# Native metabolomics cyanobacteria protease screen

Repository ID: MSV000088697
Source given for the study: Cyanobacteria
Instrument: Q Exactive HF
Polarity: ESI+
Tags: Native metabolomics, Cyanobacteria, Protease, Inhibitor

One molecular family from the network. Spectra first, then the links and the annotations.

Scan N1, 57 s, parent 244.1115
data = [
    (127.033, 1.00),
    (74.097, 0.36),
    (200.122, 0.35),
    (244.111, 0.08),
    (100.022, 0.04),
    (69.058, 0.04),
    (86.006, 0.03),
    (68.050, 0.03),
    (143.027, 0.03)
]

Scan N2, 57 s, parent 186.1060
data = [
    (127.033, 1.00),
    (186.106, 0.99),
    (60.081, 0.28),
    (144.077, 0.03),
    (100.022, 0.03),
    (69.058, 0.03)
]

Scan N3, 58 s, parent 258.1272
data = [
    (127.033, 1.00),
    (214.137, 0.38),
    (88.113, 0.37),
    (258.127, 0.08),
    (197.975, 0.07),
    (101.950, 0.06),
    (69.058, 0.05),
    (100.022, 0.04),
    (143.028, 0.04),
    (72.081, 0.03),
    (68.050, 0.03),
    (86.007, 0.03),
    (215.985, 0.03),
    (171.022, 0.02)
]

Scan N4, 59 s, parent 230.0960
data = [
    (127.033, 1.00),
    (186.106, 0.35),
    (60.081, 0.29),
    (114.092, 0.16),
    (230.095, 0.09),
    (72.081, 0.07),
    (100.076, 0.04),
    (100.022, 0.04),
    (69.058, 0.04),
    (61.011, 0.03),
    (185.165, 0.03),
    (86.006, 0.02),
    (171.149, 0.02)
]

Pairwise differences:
N1 - N4: 14.016 (+CH2)
N3 - N4: 28.031 (+C2H4)
N4 - N2: 43.990 (+CO2)

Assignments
N4: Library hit: Ergothioneine; C9H15N3O2S; [M+H]+; c1(CC(C(=O)[O-])[N+](C)(C)C)c[nH]c(=S)[nH]1.
N1: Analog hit: Ergothioneine | C[N+](C)(C)C(Cc1c[nH]c(=S)[nH]1)C(=O)O | [M]+ | delta +14.0157 | +CH2. That gives C10H18N3O2S+. Reads as one more CH2 (methylated form or homolog). The link is tentative.
N3: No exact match. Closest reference: Ergothioneine, C[N+](C)(C)C(Cc1c[nH]c(=S)[nH]1)C(=O)O ([M]+ 230.0958), shifted by +28.0313 (+C2H4). That gives C11H20N3O2S+. Treat the relationship as a lead only.
N2: Ion formula C8H16N3S+; adduct and structure open. May be an in-source fragment.
